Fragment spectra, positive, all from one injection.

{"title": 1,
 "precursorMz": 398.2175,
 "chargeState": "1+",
 "ms2": [[99.0441, 41, "C5H7O2+"], [157.0497, 60, "C7H9O4+"], [299.1641, 32, "C19H23O3+ (CH9NO4 lost)"], [317.1750, 47, "C19H25O4+ (CH7NO3 lost)"], [335.1489, 37, "C18H23O6+ (C2H9NO lost)"], [345.1701, 66, "C20H25O5+ (2 H2O + NH3 lost)"], [363.1426, 48], [363.1807, 100, "C20H27O6+ (H2O + NH3 lost)"], [381.1533, 40], [381.1920, 41, "C20H29O7+ (NH3 lost)"]]}
Call: Likely formula C20H28O7 ([M+NH4]+, ion C20H32NO7+). Estimated probability 0.96. RT 418 s.

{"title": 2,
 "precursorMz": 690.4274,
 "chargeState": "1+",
 "ms2": [[81.0700, 8, "C6H9+"], [87.0442, 17, "C4H7O2+"], [89.0598, 83, "C4H9O2+"], [99.0441, 100, "C5H7O2+"], [99.0805, 18, "C6H11O+"], [117.0547, 4, "C5H9O3+"], [133.0860, 60, "C6H13O3+"], [143.1068, 7, "C8H15O2+"], [177.1122, 12, "C8H17O4+"], [215.1279, 11, "C11H19O4+"]]}
Call: Likely formula C31H60O15 ([M+NH4]+, ion C31H64NO15+). Estimated probability 0.99. RT 419 s.
Possible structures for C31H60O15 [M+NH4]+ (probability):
  C#CCOCCOCCOCCOCCOCCOCCOCCOCCOCCOCCOCCOCCOCCOCCO 0.19
  C=CC(=O)OCCOCCOCCOCCOCCOCCOCCOCCOCCOCCOCCOCCOCCOCC 0.06
  none of these 0.75

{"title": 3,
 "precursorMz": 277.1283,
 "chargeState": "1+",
 "ms2": [[105.0182, 8, "C3H5O4+ (C9H16O3 lost)"], [115.0389, 4, "C5H7O3+ (C7H14O4 lost)"], [129.0182, 12, "C5H5O4+ (C7H16O3 lost)"], [133.0495, 17, "C5H9O4+ (C7H12O3 lost)"], [139.0026, 4], [157.0496, 100, "C7H9O4+ (C5H12O3 lost)"], [203.0912, 3, "C9H15O5+ (C3H6O2 lost)"]]}
Call: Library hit: Triethyl citrate; C12H20O7; [M+H]+; CCOC(=O)CC(O)(CC(=O)OCC)C(=O)OCC. RT 419 s.

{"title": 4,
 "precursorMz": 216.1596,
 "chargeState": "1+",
 "ms2": [[86.0965, 97, "C5H12N+ (C6H10O3 lost)"], [128.1070, 65, "C7H14NO+ (piece *CN(CCCC)C(C)=O)"], [170.1176, 100, "C9H16NO2+ (C2H6O lost)"], [174.1490, 12, "C9H20NO2+ (C2H2O lost)"], [216.1596, 3, "C11H22NO3+ precursor"]]}
Call: Best structure, with high confidence: Ethyl 3-(N-butylacetamido)propionate, CCCCN(CCC(=O)OCC)C(C)=O (C11H21NO3, [M+H]+). Estimated probability 0.96. RT 421 s.
Possible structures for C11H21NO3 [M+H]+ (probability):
  Ethyl 3-(N-butylacetamido)propionate, CCCCN(CCC(=O)OCC)C(C)=O 0.96
  none of these 0.04

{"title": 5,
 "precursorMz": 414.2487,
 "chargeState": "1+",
 "ms2": [[83.0494, 41, "C5H7O+"], [95.0856, 40, "C7H11+"], [109.0649, 40, "C7H9O+"], [125.0598, 44, "C7H9O2+"], [143.0704, 44, "C7H11O3+"], [165.0912, 69, "C10H13O2+"], [183.1018, 100, "C10H15O3+"], [333.1698, 48, "C19H25O5+ (C2H11NO2 lost)"], [361.1642, 48], [379.1748, 73]]}
Call: The ion is C21H36NO7+. Estimated probability 0.95. RT 423 s.

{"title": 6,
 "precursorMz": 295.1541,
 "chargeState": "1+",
 "ms2": [[107.0856, 59, "C8H11+ (C8H12O5 lost)"], [121.1012, 100, "C9H13+ (C7H10O5 lost)"], [149.0962, 50, "C10H13O+ (C6H10O4 lost)"], [173.0961, 44, "C12H13O+ (C4H10O4 lost)"], [189.1275, 48, "C13H17O+ (C3H6O4 lost)"], [191.1067, 52, "C12H15O2+ (C4H8O3 lost)"], [231.1382, 94, "C15H19O2+ (CH2O2 + H2O lost)"], [259.1340, 71, "C16H19O3+ (2 H2O lost)"], [277.1447, 87], [295.1546, 57, "C16H23O5+ precursor"]]}
Call: The ion is C16H23O5+. Estimated probability 1.00. RT 423 s.

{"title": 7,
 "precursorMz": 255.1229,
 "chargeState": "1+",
 "ms2": [[93.0700, 12, "C7H9+ (C6H10O5 lost)"], [111.0441, 100, "C6H7O2+ (C7H12O3 lost)"], [119.0855, 13, "C9H11+ (C4H8O5 lost)"], [121.1012, 26, "C9H13+ (C4H6O5 lost)"], [139.0754, 96, "C8H11O2+ (C5H8O3 lost)"], [159.1170, 19, "C12H15+ (CH4O5 lost)"], [209.1172, 28, "C12H17O3+ (CH2O2 lost)"], [219.1382, 19], [237.1123, 65, "C13H17O4+ (H2O lost)"], [255.1212, 20, "C13H19O5+ precursor"]]}
Call: Likely formula C13H18O5 ([M+H]+, ion C13H19O5+). Estimated probability 0.74. RT 426 s.

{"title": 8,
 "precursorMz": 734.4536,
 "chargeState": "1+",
 "ms2": [[81.0701, 6, "C6H9+"], [87.0442, 15, "C4H7O2+"], [89.0599, 52, "C4H9O2+"], [99.0442, 100, "C5H7O2+"], [99.0806, 10, "C6H11O+"], [117.0547, 9, "C5H9O3+"], [133.0860, 38, "C6H13O3+"], [143.0705, 3], [143.1069, 6, "C8H15O2+"], [177.1124, 7, "C8H17O4+"]]}
Call: Likely formula C33H64O16 ([M+NH4]+, ion C33H68NO16+). Estimated probability 0.97. RT 426 s.

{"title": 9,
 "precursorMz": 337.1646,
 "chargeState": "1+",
 "ms2": [[107.0856, 27, "C8H11+"], [213.1276, 28, "C15H17O+ (C3H8O5 lost)"], [231.1381, 30, "C15H19O2+ (C3H6O4 lost)"], [259.1332, 100, "C16H19O3+ (C2H6O3 lost)"], [273.1497, 31, "C17H21O3+ (CH2O2 + H2O lost)"], [301.1447, 33], [302.1477, 43], [319.1553, 65], [320.1572, 45], [337.1650, 47, "C18H25O6+ precursor"]]}
Call: Likely formula C18H24O6 ([M+H]+, ion C18H25O6+). Estimated probability 0.94. RT 427 s.

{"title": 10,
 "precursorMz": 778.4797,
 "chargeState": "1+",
 "ms2": [[81.0701, 6, "C6H9+"], [87.0442, 16, "C4H7O2+"], [89.0598, 62, "C4H9O2+"], [99.0442, 100, "C5H7O2+"], [99.0805, 13, "C6H11O+"], [117.0547, 7, "C5H9O3+"], [133.0860, 41, "C6H13O3+"], [143.1069, 5, "C8H15O2+"], [177.1122, 9, "C8H17O4+"], [187.1330, 4]]}
Call: Likely formula C35H68O17 ([M+NH4]+, ion C35H72NO17+). Estimated probability 0.99. RT 428 s.
Possible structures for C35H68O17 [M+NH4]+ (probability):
  C#CCOCCOCCOCCOCCOCCOCCOCCOCCOCCOCCOCCOCCOCCOCCOCCOCCO 0.16
  none of these 0.84

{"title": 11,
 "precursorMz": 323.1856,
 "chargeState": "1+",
 "ms2": [[207.1016, 19, "C12H15O3+ (C6H12O2 lost)"], [209.0809, 100, "C11H13O4+ (C7H14O lost)"], [217.1228, 19, "C14H17O2+ (C4H10O3 lost)"], [247.1331, 34, "C15H19O3+ (C3H8O2 lost)"], [249.1123, 27, "C14H17O4+ (C4H10O lost)"], [263.1280, 15, "C15H19O4+ (C3H8O lost)"], [265.1434, 28, "C15H21O4+ (C3H6O lost)"], [287.1643, 18, "C18H23O3+ (2 H2O lost)"], [305.1753, 24, "C18H25O4+ (H2O lost)"], [323.1858, 73, "C18H27O5+ precursor"]]}
Call: Likely formula C18H26O5 ([M+H]+, ion C18H27O5+). Estimated probability 0.89. RT 428 s.

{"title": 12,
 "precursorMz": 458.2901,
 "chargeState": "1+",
 "ms2": [[95.0856, 22, "C7H11+"], [145.1013, 24, "C11H13+"], [157.1013, 18, "C12H13+"], [161.0963, 14, "C11H13O+"], [251.1442, 17, "C18H19O+"], [269.1539, 25, "C18H21O2+ (C9H19NO3 lost)"], [297.1490, 27, "C19H21O3+ (C8H19NO2 lost)"], [315.1594, 28, "C19H23O4+ (C8H17NO lost)"], [333.1700, 18, "C19H25O5+ (C8H15N lost)"], [458.2902, 100, "C27H40NO5+ precursor"]]}
Call: The ion is C27H40NO5+. Estimated probability 0.97. RT 429 s.

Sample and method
Source given for the study: environmental samples
Mass spectrometer: Q Exactive
Preparation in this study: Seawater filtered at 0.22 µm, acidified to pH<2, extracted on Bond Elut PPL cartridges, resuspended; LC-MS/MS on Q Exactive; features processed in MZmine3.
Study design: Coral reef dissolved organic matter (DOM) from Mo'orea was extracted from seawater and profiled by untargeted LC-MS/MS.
Method: Q Exactive LC-MS/MS, PPL extract
Material: seawater DOM (PPL extract)
Setting: coral reef, Mo'orea
Study: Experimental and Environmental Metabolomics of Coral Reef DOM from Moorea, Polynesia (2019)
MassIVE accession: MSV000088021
